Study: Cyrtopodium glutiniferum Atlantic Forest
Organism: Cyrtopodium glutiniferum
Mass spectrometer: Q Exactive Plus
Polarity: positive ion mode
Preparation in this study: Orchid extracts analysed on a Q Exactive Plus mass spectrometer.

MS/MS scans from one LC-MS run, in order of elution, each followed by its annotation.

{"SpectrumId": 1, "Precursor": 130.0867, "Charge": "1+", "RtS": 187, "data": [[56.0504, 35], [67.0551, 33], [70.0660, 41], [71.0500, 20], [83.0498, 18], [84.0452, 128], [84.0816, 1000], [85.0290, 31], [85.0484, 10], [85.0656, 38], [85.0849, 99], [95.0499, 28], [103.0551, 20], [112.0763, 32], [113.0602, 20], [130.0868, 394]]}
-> The ion is C6H12NO2+. Estimated probability 1.00.
Peak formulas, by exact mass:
m/z 130.0868 precursor
m/z 84.0816 C5H10N+ (loss of CH2O2)
m/z 84.0452 C4H6NO+ (loss of C2H6O)
m/z 70.0660 C4H8N+ (loss of C2H4O2)

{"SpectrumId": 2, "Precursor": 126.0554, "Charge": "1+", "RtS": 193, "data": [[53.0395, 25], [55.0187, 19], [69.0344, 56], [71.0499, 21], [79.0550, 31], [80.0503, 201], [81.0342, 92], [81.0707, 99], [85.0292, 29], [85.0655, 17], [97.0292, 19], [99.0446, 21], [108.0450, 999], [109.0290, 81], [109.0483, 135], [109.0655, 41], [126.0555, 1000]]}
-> The ion is C6H8NO2+. Estimated probability 1.00.
Peak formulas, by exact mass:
m/z 126.0555 precursor
m/z 109.0290 C6H5O2+ (loss of NH3)
m/z 108.0450 C6H6NO+ (loss of H2O)
m/z 81.0342 C5H5O+ (loss of CH3NO)
m/z 80.0503 C5H6N+ (loss of CH2O2)
m/z 69.0344 C4H5O+ (loss of C2H3NO)

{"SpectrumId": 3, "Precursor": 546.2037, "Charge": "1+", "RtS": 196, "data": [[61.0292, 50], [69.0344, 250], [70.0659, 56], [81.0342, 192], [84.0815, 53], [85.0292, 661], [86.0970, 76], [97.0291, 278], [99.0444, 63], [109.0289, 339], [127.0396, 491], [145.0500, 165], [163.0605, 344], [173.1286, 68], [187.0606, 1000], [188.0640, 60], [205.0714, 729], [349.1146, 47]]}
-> Likely formula C20H32O16 ([M+NH4]+, ion C20H36NO16+). Estimated probability 0.93.
Peak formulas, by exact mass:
m/z 349.1146 C14H21O10+
m/z 205.0714 C8H13O6+
m/z 187.0606 C8H11O5+
m/z 163.0605 C6H11O5+
m/z 145.0500 C6H9O4+
m/z 127.0396 C6H7O3+
m/z 109.0289 C6H5O2+
m/z 99.0444 C5H7O2+
m/z 97.0291 C5H5O2+
m/z 85.0292 C4H5O2+
m/z 81.0342 C5H5O+
m/z 69.0344 C4H5O+
m/z 61.0292 C2H5O2+

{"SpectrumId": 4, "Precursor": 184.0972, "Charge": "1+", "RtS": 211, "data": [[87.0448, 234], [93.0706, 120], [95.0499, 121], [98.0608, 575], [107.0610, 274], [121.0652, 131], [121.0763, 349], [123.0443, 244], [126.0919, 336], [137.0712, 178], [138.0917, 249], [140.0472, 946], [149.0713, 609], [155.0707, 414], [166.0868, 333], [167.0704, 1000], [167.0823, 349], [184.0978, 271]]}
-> The ion is C9H14NO3+. Estimated probability 0.98.
Peak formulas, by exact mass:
m/z 184.0978 precursor
m/z 167.0704 C9H11O3+ (loss of NH3)
m/z 166.0868 C9H12NO2+ (loss of H2O)
m/z 155.0707 C8H11O3+ (loss of CH3N)
m/z 140.0472 C7H8O3+•
m/z 138.0917 C8H12NO+ (loss of CH2O2)
m/z 126.0919 C7H12NO+ (loss of C2H2O2)
m/z 123.0443 C7H7O2+ (loss of C2H7NO)
m/z 121.0652 C8H9O+ (loss of CH5NO2)
m/z 98.0608 C5H8NO+ (loss of C4H6O2)
m/z 95.0499 C6H7O+ (loss of C3H7NO2)
m/z 93.0706 C7H9+ (loss of C2H5NO3)
m/z 87.0448 C4H7O2+ (loss of C5H7NO)

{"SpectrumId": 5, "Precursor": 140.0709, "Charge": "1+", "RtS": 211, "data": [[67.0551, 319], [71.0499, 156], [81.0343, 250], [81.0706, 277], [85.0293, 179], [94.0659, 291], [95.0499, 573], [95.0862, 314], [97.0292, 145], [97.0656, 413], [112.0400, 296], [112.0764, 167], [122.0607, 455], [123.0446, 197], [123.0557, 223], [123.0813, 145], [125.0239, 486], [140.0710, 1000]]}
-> The ion is C7H10NO2+. Estimated probability 0.99.
Peak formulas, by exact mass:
m/z 140.0710 precursor
m/z 123.0446 C7H7O2+ (loss of NH3)
m/z 122.0607 C7H8NO+ (loss of H2O)
m/z 112.0764 C6H10NO+ (loss of CO)
m/z 112.0400 C5H6NO2+ (loss of C2H4)
m/z 97.0656 C6H9O+ (loss of HNCO)
m/z 97.0292 C5H5O2+ (loss of C2H5N)
m/z 95.0499 C6H7O+ (loss of CH3NO)
m/z 94.0659 C6H8N+ (loss of CH2O2)
m/z 85.0293 C4H5O2+ (loss of C3H5N)
m/z 81.0706 C6H9+ (loss of CHNO2)
m/z 81.0343 C5H5O+ (loss of C2H5NO)
m/z 71.0499 C4H7O+ (loss of C3H3NO)
m/z 67.0551 C5H7+ (loss of C2H3NO2)

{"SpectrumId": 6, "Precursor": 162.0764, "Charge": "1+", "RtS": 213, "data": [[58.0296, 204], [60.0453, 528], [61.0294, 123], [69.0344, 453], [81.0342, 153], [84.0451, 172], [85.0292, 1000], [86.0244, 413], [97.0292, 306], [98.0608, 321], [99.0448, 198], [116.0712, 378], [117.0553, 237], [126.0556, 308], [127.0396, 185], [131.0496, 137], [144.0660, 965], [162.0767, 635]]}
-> The ion is C6H12NO4+. Estimated probability 1.00.
Peak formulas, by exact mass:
m/z 162.0767 precursor
m/z 144.0660 C6H10NO3+ (loss of H2O)
m/z 127.0396 C6H7O3+ (loss of H2O + NH3)
m/z 126.0556 C6H8NO2+ (loss of 2 H2O)
m/z 117.0553 C5H9O3+ (loss of CH3NO)
m/z 116.0712 C5H10NO2+ (loss of CH2O2)
m/z 99.0448 C5H7O2+ (loss of CH5NO2)
m/z 98.0608 C5H8NO+ (loss of CH2O2 + H2O)
m/z 97.0292 C5H5O2+ (loss of CH7NO2)
m/z 86.0244 C3H4NO2+ (loss of C3H8O2)
m/z 85.0292 C4H5O2+ (loss of C2H7NO2)
m/z 84.0451 C4H6NO+ (loss of C2H6O3)
m/z 81.0342 C5H5O+ (loss of CH7NO3)
m/z 69.0344 C4H5O+ (loss of C2H7NO3)
m/z 61.0294 C2H5O2+
m/z 60.0453 C2H6NO+
m/z 58.0296 C2H4NO+
Chance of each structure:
2-amino-3,4,5,6-tetrahydroxyhexanal, NC(C=O)C(O)C(O)C(O)CO as [M+H-H2O]+ 0.11
Glucosamine, NC1C(O)OC(CO)C(O)C1O as [M+H-H2O]+ 0.05
3-amino-2,3-dideoxy-scyllo-inosose, NC1CC(=O)C(O)C(O)C1O as [M+H]+ 0.03
something else 0.81

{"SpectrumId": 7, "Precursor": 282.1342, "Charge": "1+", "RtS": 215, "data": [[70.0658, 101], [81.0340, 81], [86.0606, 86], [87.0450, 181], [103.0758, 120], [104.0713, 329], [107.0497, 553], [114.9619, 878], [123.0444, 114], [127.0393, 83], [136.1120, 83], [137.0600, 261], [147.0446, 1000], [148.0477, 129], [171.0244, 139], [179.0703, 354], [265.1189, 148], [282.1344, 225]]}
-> The ion is C14H20NO5+. Estimated probability 0.98.
Peak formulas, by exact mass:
m/z 282.1344 precursor
m/z 179.0703 C10H11O3+
m/z 147.0446 C9H7O2+
m/z 137.0600 C8H9O2+
m/z 136.1120 C9H14N+
m/z 127.0393 C6H7O3+
m/z 123.0444 C7H7O2+
m/z 107.0497 C7H7O+
m/z 104.0713 C4H10NO2+
m/z 103.0758 C5H11O2+
m/z 87.0450 C4H7O2+
m/z 86.0606 C4H8NO+
m/z 81.0340 C5H5O+
m/z 70.0658 C4H8N+

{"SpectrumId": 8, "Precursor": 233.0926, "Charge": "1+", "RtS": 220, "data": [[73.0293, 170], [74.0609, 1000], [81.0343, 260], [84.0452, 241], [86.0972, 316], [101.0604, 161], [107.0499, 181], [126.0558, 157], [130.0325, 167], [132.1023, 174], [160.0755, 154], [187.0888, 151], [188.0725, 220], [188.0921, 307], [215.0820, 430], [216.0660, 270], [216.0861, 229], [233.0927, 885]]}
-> The ion is C12H13N2O3+. Estimated probability 0.98.
Peak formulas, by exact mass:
m/z 233.0927 precursor
m/z 216.0660 C12H10NO3+ (loss of NH3)
m/z 215.0820 C12H11N2O2+ (loss of H2O)
m/z 188.0725 C11H10NO2+ (loss of CH3NO)
m/z 126.0558 C6H8NO2+
m/z 107.0499 C7H7O+
m/z 101.0604 C5H9O2+
m/z 84.0452 C4H6NO+
m/z 81.0343 C5H5O+
m/z 74.0609 C3H8NO+
m/z 73.0293 C3H5O2+

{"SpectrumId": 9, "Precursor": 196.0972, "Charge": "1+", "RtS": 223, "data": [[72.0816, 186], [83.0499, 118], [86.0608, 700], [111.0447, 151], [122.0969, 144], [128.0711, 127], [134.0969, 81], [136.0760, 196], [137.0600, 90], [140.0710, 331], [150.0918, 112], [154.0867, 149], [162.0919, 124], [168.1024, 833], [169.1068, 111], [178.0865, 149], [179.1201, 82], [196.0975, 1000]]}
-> The ion is C10H14NO3+. Estimated probability 1.00.
Peak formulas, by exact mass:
m/z 196.0975 precursor
m/z 178.0865 C10H12NO2+ (loss of H2O)
m/z 168.1024 C9H14NO2+ (loss of CO)
m/z 154.0867 C8H12NO2+ (loss of C2H2O)
m/z 150.0918 C9H12NO+ (loss of CH2O2)
m/z 140.0710 C7H10NO2+ (loss of C3H4O)
m/z 137.0600 C8H9O2+ (loss of C2H5NO)
m/z 136.0760 C8H10NO+ (loss of C2H4O2)
m/z 134.0969 C9H12N+ (loss of CH2O3)
m/z 128.0711 C6H10NO2+ (loss of C4H4O)
m/z 122.0969 C8H12N+ (loss of C2H2O3)
m/z 111.0447 C6H7O2+ (loss of C4H7NO)
m/z 86.0608 C4H8NO+
m/z 83.0499 C5H7O+
m/z 72.0816 C4H10N+

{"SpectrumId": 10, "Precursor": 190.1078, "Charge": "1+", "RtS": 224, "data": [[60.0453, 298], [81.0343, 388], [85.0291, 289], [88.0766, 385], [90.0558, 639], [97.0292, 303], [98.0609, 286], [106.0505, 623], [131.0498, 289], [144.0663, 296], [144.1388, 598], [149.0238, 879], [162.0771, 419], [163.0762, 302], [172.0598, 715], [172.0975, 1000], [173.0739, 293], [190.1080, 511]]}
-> The ion is C8H16NO4+. Estimated probability 1.00.
Peak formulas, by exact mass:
m/z 190.1080 precursor
m/z 172.0975 C8H14NO3+ (loss of H2O)
m/z 162.0771 C6H12NO4+ (loss of C2H4)
m/z 144.0663 C6H10NO3+ (loss of C2H6O)
m/z 106.0505 C3H8NO3+ (loss of C5H8O)
m/z 98.0609 C5H8NO+ (loss of C3H8O3)
m/z 97.0292 C5H5O2+ (loss of C3H11NO2)
m/z 90.0558 C3H8NO2+
m/z 88.0766 C4H10NO+
m/z 85.0291 C4H5O2+
m/z 81.0343 C5H5O+
m/z 60.0453 C2H6NO+

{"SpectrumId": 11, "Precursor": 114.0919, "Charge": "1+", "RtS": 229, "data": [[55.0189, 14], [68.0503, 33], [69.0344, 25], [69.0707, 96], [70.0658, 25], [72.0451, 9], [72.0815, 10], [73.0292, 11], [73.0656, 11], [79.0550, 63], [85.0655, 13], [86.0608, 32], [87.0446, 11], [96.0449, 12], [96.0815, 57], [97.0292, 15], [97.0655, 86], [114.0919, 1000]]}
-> The ion is C6H12NO+. Estimated probability 1.00.
Peak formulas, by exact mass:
m/z 114.0919 precursor
m/z 97.0655 C6H9O+ (loss of NH3)
m/z 96.0815 C6H10N+ (loss of H2O)
m/z 86.0608 C4H8NO+ (loss of C2H4)
m/z 85.0655 C5H9O+ (loss of CH3N)
m/z 79.0550 C6H7+ (loss of H2O + NH3)
m/z 73.0656 C4H9O+ (loss of C2H3N)
m/z 72.0815 C4H10N+ (loss of C2H2O)
m/z 72.0451 C3H6NO+ (loss of C3H6)
m/z 70.0658 C4H8N+ (loss of C2H4O)
m/z 69.0707 C5H9+ (loss of CH3NO)
m/z 69.0344 C4H5O+ (loss of C2H7N)
m/z 68.0503 C4H6N+ (loss of C2H6O)
m/z 55.0189 C3H3O+ (loss of C3H9N)

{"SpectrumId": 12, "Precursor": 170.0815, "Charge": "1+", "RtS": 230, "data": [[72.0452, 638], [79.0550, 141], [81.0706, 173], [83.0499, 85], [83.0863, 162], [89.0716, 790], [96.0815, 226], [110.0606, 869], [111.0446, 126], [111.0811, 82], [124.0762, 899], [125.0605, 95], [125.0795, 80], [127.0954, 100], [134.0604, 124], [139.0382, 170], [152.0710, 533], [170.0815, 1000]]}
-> The ion is C8H12NO3+. Estimated probability 0.99.
Peak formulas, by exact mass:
m/z 170.0815 precursor
m/z 152.0710 C8H10NO2+ (loss of H2O)
m/z 134.0604 C8H8NO+ (loss of 2 H2O)
m/z 125.0605 C7H9O2+ (loss of CH3NO)
m/z 124.0762 C7H10NO+ (loss of CH2O2)
m/z 111.0811 C7H11O+ (loss of CHNO2)
m/z 111.0446 C6H7O2+ (loss of C2H5NO)
m/z 110.0606 C6H8NO+ (loss of C2H4O2)
m/z 96.0815 C6H10N+ (loss of C2H2O3)
m/z 83.0863 C6H11+ (loss of C2HNO3)
m/z 83.0499 C5H7O+ (loss of C3H5NO2)
m/z 81.0706 C6H9+ (loss of C2H3NO3)
m/z 79.0550 C6H7+ (loss of C2H5NO3)
m/z 72.0452 C3H6NO+ (loss of C5H6O2)

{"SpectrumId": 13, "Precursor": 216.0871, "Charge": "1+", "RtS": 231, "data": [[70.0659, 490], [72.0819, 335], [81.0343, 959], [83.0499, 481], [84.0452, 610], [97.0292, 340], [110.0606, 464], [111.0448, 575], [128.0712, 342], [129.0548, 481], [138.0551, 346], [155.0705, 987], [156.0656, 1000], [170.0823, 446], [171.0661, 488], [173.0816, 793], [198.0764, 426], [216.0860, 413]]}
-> The ion is C9H14NO5+. Estimated probability 0.99.
Peak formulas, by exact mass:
m/z 216.0860 precursor
m/z 198.0764 C9H12NO4+ (loss of H2O)
m/z 173.0816 C8H13O4+ (loss of HNCO)
m/z 171.0661 C8H11O4+ (loss of CH3NO)
m/z 170.0823 C8H12NO3+ (loss of CH2O2)
m/z 156.0656 C7H10NO3+ (loss of C2H4O2)
m/z 155.0705 C8H11O3+ (loss of CH3NO2)
m/z 138.0551 C7H8NO2+ (loss of C2H6O3)
m/z 129.0548 C6H9O3+ (loss of C3H5NO2)
m/z 128.0712 C6H10NO2+ (loss of C3H4O3)
m/z 111.0448 C6H7O2+
m/z 110.0606 C6H8NO+
m/z 97.0292 C5H5O2+
m/z 84.0452 C4H6NO+
m/z 83.0499 C5H7O+
m/z 81.0343 C5H5O+
m/z 72.0819 C4H10N+
m/z 70.0659 C4H8N+

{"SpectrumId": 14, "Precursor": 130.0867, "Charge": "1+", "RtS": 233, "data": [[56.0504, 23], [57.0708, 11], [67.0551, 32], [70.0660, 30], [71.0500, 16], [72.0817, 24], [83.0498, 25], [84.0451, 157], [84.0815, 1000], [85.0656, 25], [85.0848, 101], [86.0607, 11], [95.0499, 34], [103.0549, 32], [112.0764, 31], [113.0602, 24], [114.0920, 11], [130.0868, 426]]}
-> The ion is C6H12NO2+. Estimated probability 1.00.
Peak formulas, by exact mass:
m/z 130.0868 precursor
m/z 84.0815 C5H10N+ (loss of CH2O2)
m/z 84.0451 C4H6NO+ (loss of C2H6O)

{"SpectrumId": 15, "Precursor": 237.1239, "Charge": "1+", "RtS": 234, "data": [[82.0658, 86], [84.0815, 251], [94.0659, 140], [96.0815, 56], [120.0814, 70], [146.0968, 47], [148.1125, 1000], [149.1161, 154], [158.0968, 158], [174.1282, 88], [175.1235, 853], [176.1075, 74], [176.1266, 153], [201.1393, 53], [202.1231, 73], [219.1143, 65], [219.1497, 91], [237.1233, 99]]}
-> The ion is C12H17N2O3+. Estimated probability 1.00.
Peak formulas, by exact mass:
m/z 237.1233 precursor
m/z 219.1143 C12H15N2O2+ (loss of H2O)
m/z 176.1075 C11H14NO+ (loss of CH3NO2)
m/z 175.1235 C11H15N2+ (loss of CH2O3)
m/z 158.0968 C11H12N+ (loss of CH5NO3)
m/z 148.1125 C10H14N+ (loss of C2H3NO3)
m/z 146.0968 C10H12N+ (loss of C2H5NO3)
m/z 120.0814 C8H10N+
m/z 96.0815 C6H10N+
m/z 94.0659 C6H8N+
m/z 84.0815 C5H10N+
m/z 82.0658 C5H8N+
Chance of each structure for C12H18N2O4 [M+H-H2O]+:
pyrraline, NC(CCCCn1c(C=O)ccc1CO)C(=O)O 0.25
something else 0.75

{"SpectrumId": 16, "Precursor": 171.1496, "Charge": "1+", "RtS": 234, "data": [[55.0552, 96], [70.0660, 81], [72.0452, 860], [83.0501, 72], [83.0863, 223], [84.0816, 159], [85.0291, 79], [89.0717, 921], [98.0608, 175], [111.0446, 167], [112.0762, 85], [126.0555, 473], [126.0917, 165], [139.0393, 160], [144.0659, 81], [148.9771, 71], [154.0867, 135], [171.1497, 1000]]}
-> Likely formula C9H18N2O ([M+H]+, ion C9H19N2O+). Estimated probability 0.92.
Peak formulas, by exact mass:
m/z 171.1497 precursor
m/z 126.0917 C7H12NO+ (loss of C2H7N)
m/z 112.0762 C6H10NO+ (loss of C3H9N)
m/z 98.0608 C5H8NO+ (loss of C4H11N)
m/z 89.0717 C3H9N2O+ (loss of C6H10)
m/z 84.0816 C5H10N+ (loss of C4H9NO)
m/z 83.0863 C6H11+ (loss of C3H8N2O)
m/z 83.0501 C5H7O+ (loss of C4H12N2)
m/z 72.0452 C3H6NO+ (loss of C6H13N)
m/z 70.0660 C4H8N+
m/z 55.0552 C4H7+
Chance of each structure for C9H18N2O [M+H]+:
3-Cyclohexyl-1,1-dimethylurea, CN(C)C(=O)NC1CCCCC1 0.19
something else 0.81

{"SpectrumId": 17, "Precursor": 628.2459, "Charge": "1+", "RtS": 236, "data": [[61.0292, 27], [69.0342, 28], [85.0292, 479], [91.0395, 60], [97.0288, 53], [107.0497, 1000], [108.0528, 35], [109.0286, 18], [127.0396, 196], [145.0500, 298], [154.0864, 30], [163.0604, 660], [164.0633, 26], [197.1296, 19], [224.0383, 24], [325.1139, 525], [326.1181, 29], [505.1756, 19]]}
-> Likely formula C25H38O17 ([M+NH4]+, ion C25H42NO17+). Estimated probability 1.00.
Peak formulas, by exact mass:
m/z 325.1139 C12H21O10+
m/z 163.0604 C6H11O5+
m/z 145.0500 C6H9O4+
m/z 127.0396 C6H7O3+
m/z 107.0497 C7H7O+
m/z 97.0288 C5H5O2+
m/z 91.0395 C3H7O3+
m/z 85.0292 C4H5O2+

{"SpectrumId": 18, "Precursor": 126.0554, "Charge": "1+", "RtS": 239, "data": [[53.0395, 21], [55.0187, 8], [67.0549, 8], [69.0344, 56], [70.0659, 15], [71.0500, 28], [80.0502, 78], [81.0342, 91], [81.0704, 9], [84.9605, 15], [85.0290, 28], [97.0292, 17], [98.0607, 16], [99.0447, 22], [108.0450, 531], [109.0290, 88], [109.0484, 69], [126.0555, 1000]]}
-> The ion is C6H8NO2+. Estimated probability 1.00.
Peak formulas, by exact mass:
m/z 126.0555 precursor
m/z 109.0290 C6H5O2+ (loss of NH3)
m/z 108.0450 C6H6NO+ (loss of H2O)
m/z 99.0447 C5H7O2+ (loss of HCN)
m/z 85.0290 C4H5O2+ (loss of C2H3N)
m/z 81.0342 C5H5O+ (loss of CH3NO)
m/z 80.0502 C5H6N+ (loss of CH2O2)
m/z 71.0500 C4H7O+ (loss of C2HNO)
m/z 69.0344 C4H5O+ (loss of C2H3NO)

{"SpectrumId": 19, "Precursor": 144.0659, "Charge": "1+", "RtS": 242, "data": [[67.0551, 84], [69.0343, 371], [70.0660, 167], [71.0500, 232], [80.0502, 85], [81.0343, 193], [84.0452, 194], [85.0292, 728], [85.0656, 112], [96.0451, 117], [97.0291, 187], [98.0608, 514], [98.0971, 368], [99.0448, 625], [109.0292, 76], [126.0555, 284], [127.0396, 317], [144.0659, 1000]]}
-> The ion is C6H10NO3+. Estimated probability 0.99.
Peak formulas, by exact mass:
m/z 144.0659 precursor
m/z 127.0396 C6H7O3+ (loss of NH3)
m/z 126.0555 C6H8NO2+ (loss of H2O)
m/z 109.0292 C6H5O2+ (loss of H2O + NH3)
m/z 99.0448 C5H7O2+ (loss of CH3NO)
m/z 98.0608 C5H8NO+ (loss of CH2O2)
m/z 97.0291 C5H5O2+ (loss of CH5NO)
m/z 96.0451 C5H6NO+ (loss of CH4O2)
m/z 85.0656 C5H9O+ (loss of CHNO2)
m/z 85.0292 C4H5O2+ (loss of C2H5NO)
m/z 84.0452 C4H6NO+ (loss of C2H4O2)
m/z 81.0343 C5H5O+ (loss of CH5NO2)
m/z 80.0502 C5H6N+ (loss of CH2O2 + H2O)
m/z 71.0500 C4H7O+ (loss of C2H3NO2)
m/z 70.0660 C4H8N+ (loss of C2H2O3)
m/z 69.0343 C4H5O+ (loss of C2H5NO2)
m/z 67.0551 C5H7+ (loss of CH3NO3)

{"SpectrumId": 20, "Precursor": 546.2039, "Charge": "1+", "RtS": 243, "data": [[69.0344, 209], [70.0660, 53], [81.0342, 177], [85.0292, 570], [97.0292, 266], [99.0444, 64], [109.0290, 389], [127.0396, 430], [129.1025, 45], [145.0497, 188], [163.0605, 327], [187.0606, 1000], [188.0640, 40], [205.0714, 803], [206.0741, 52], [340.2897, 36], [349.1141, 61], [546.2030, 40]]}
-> Likely formula C20H32O16 ([M+NH4]+, ion C20H36NO16+). Estimated probability 0.93.
Peak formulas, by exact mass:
m/z 546.2030 precursor
m/z 349.1141 C14H21O10+
m/z 205.0714 C8H13O6+
m/z 187.0606 C8H11O5+
m/z 163.0605 C6H11O5+
m/z 145.0497 C6H9O4+
m/z 127.0396 C6H7O3+
m/z 109.0290 C6H5O2+
m/z 99.0444 C5H7O2+
m/z 97.0292 C5H5O2+
m/z 85.0292 C4H5O2+
m/z 81.0342 C5H5O+
m/z 69.0344 C4H5O+

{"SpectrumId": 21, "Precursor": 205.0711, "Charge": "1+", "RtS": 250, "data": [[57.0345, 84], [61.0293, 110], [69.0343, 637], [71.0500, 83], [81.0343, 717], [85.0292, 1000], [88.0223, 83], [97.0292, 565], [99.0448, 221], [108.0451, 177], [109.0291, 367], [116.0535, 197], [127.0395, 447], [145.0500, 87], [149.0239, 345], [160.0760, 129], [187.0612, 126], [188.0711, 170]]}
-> The ion is C8H13O6+. Estimated probability 0.99.
Peak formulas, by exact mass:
m/z 187.0612 C8H11O5+ (loss of H2O)
m/z 145.0500 C6H9O4+ (loss of C2H4O2)
m/z 127.0395 C6H7O3+ (loss of C2H6O3)
m/z 109.0291 C6H5O2+ (loss of C2H8O4)
m/z 99.0448 C5H7O2+
m/z 97.0292 C5H5O2+
m/z 85.0292 C4H5O2+
m/z 81.0343 C5H5O+
m/z 71.0500 C4H7O+
m/z 69.0343 C4H5O+
m/z 61.0293 C2H5O2+
m/z 57.0345 C3H5O+

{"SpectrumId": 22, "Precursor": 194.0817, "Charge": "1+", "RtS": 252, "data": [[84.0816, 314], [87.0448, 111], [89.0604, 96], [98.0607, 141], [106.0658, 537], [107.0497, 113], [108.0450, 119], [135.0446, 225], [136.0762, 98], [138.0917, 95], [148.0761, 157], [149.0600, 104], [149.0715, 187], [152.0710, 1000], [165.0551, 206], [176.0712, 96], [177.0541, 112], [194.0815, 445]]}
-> The ion is C10H12NO3+. Estimated probability 0.99.
Peak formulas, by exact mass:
m/z 194.0815 precursor
m/z 176.0712 C10H10NO2+ (loss of H2O)
m/z 165.0551 C9H9O3+ (loss of CH3N)
m/z 152.0710 C8H10NO2+ (loss of C2H2O)
m/z 149.0600 C9H9O2+ (loss of CH3NO)
m/z 148.0761 C9H10NO+ (loss of CH2O2)
m/z 138.0917 C8H12NO+ (loss of C2O2)
m/z 136.0762 C8H10NO+ (loss of C2H2O2)
m/z 135.0446 C8H7O2+ (loss of C2H5NO)
m/z 108.0450 C6H6NO+ (loss of C4H6O2)
m/z 107.0497 C7H7O+ (loss of C3H5NO2)
m/z 106.0658 C7H8N+ (loss of C3H4O3)
m/z 98.0607 C5H8NO+ (loss of C5H4O2)
m/z 89.0604 C4H9O2+
m/z 87.0448 C4H7O2+

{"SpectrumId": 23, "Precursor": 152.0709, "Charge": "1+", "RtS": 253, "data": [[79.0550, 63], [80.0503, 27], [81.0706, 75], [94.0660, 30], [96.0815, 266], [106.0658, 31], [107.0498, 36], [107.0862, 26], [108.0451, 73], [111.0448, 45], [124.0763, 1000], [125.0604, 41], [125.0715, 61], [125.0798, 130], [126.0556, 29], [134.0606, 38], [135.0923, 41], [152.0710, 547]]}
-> The ion is C8H10NO2+. Estimated probability 1.00. Co-elutes with 22, which gives this ion as a fragment: possibly formed in the source.
Peak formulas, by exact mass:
m/z 152.0710 precursor
m/z 125.0604 C7H9O2+ (loss of HCN)
m/z 124.0763 C7H10NO+ (loss of CO)
m/z 111.0448 C6H7O2+ (loss of C2H3N)
m/z 108.0451 C6H6NO+ (loss of C2H4O)
m/z 96.0815 C6H10N+ (loss of C2O2)
m/z 81.0706 C6H9+ (loss of C2HNO2)
m/z 79.0550 C6H7+ (loss of C2H3NO2)

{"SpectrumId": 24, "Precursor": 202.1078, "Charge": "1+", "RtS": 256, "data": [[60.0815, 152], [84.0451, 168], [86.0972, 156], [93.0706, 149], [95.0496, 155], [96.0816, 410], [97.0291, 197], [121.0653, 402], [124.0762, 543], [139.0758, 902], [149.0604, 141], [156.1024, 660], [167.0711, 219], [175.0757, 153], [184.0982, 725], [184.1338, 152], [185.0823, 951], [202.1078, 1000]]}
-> The ion is C9H16NO4+. Estimated probability 0.99.
Peak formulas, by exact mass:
m/z 202.1078 precursor
m/z 185.0823 C9H13O4+ (loss of NH3)
m/z 184.0982 C9H14NO3+ (loss of H2O)
m/z 167.0711 C9H11O3+ (loss of H2O + NH3)
m/z 156.1024 C8H14NO2+ (loss of CH2O2)
m/z 149.0604 C9H9O2+ (loss of 2 H2O + NH3)
m/z 139.0758 C8H11O2+ (loss of CH5NO2)
m/z 124.0762 C7H10NO+ (loss of C2H6O3)
m/z 121.0653 C8H9O+ (loss of CH7NO3)
m/z 97.0291 C5H5O2+
m/z 96.0816 C6H10N+
m/z 95.0496 C6H7O+
m/z 93.0706 C7H9+
m/z 86.0972 C5H12N+
m/z 84.0451 C4H6NO+
m/z 60.0815 C3H10N+

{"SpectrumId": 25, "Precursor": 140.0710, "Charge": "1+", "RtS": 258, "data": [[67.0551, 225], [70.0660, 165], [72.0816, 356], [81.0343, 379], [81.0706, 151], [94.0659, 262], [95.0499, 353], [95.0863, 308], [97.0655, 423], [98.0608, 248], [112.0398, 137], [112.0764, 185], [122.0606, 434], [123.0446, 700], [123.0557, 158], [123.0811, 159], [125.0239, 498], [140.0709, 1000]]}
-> The ion is C7H10NO2+. Estimated probability 0.99.
Peak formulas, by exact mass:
m/z 140.0709 precursor
m/z 123.0446 C7H7O2+ (loss of NH3)
m/z 122.0606 C7H8NO+ (loss of H2O)
m/z 112.0764 C6H10NO+ (loss of CO)
m/z 112.0398 C5H6NO2+ (loss of C2H4)
m/z 98.0608 C5H8NO+ (loss of C2H2O)
m/z 97.0655 C6H9O+ (loss of HNCO)
m/z 95.0499 C6H7O+ (loss of CH3NO)
m/z 94.0659 C6H8N+ (loss of CH2O2)
m/z 81.0706 C6H9+ (loss of CHNO2)
m/z 81.0343 C5H5O+ (loss of C2H5NO)
m/z 70.0660 C4H8N+ (loss of C3H2O2)
m/z 67.0551 C5H7+ (loss of C2H3NO2)

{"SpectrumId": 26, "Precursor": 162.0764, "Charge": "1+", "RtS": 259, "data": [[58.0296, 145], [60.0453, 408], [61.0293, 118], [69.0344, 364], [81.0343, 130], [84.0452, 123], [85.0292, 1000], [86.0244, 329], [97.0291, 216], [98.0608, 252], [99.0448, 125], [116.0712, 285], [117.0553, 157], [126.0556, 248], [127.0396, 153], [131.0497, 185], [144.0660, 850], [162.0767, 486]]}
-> The ion is C6H12NO4+. Estimated probability 1.00.
Peak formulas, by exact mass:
m/z 162.0767 precursor
m/z 144.0660 C6H10NO3+ (loss of H2O)
m/z 127.0396 C6H7O3+ (loss of H2O + NH3)
m/z 126.0556 C6H8NO2+ (loss of 2 H2O)
m/z 117.0553 C5H9O3+ (loss of CH3NO)
m/z 116.0712 C5H10NO2+ (loss of CH2O2)
m/z 99.0448 C5H7O2+ (loss of CH5NO2)
m/z 98.0608 C5H8NO+ (loss of CH2O2 + H2O)
m/z 97.0291 C5H5O2+ (loss of CH7NO2)
m/z 86.0244 C3H4NO2+ (loss of C3H8O2)
m/z 85.0292 C4H5O2+ (loss of C2H7NO2)
m/z 84.0452 C4H6NO+ (loss of C2H6O3)
m/z 81.0343 C5H5O+ (loss of CH7NO3)
m/z 69.0344 C4H5O+ (loss of C2H7NO3)
m/z 61.0293 C2H5O2+
m/z 60.0453 C2H6NO+
m/z 58.0296 C2H4NO+
Chance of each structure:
2-amino-3,4,5,6-tetrahydroxyhexanal, NC(C=O)C(O)C(O)C(O)CO as [M+H-H2O]+ 0.11
Glucosamine, NC1C(O)OC(CO)C(O)C1O as [M+H-H2O]+ 0.05
3-amino-2,3-dideoxy-scyllo-inosose, NC1CC(=O)C(O)C(O)C1O as [M+H]+ 0.03
something else 0.81

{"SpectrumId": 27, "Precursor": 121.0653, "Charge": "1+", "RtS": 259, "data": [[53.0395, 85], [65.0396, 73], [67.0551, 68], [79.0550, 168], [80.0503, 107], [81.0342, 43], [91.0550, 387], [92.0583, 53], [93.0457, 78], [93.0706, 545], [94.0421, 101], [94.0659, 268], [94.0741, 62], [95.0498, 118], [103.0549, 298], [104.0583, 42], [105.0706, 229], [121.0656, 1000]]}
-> The ion is C8H9O+. Estimated probability 1.00.
Peak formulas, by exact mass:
m/z 121.0656 precursor
m/z 103.0549 C8H7+ (loss of H2O)
m/z 95.0498 C6H7O+ (loss of C2H2)
m/z 94.0421 C6H6O+•
m/z 93.0706 C7H9+ (loss of CO)
m/z 91.0550 C7H7+ (loss of CH2O)
m/z 81.0342 C5H5O+ (loss of C3H4)
m/z 79.0550 C6H7+ (loss of C2H2O)
m/z 67.0551 C5H7+ (loss of C3H2O)
m/z 65.0396 C5H5+ (loss of C3H4O)
m/z 53.0395 C4H5+ (loss of C4H4O)

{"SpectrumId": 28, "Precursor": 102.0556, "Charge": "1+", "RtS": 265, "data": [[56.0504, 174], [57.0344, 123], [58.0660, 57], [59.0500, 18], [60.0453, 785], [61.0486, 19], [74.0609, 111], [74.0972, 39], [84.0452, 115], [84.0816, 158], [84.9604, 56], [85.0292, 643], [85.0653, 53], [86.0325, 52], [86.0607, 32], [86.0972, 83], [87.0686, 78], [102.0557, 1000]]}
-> The ion is C4H8NO2+. Estimated probability 0.99.
Peak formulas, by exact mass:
m/z 102.0557 precursor
m/z 85.0292 C4H5O2+ (loss of NH3)
m/z 84.0452 C4H6NO+ (loss of H2O)
m/z 74.0609 C3H8NO+ (loss of CO)
m/z 60.0453 C2H6NO+ (loss of C2H2O)
m/z 58.0660 C3H8N+ (loss of CO2)
m/z 57.0344 C3H5O+ (loss of CH3NO)
m/z 56.0504 C3H6N+ (loss of CH2O2)

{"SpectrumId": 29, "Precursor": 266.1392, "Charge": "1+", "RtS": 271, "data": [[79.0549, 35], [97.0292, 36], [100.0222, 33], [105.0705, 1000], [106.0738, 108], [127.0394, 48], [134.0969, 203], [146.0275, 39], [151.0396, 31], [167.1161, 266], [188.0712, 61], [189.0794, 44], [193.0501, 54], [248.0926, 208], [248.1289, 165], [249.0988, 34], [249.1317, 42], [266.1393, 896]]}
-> The ion is C14H20NO4+. Estimated probability 1.00.
Peak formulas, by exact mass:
m/z 266.1393 precursor
m/z 248.1289 C14H18NO3+ (loss of H2O)
m/z 193.0501 C10H9O4+ (loss of C4H11N)
m/z 188.0712 C11H10NO2+ (loss of C3H10O2)
m/z 134.0969 C9H12N+
m/z 127.0394 C6H7O3+
m/z 105.0705 C8H9+
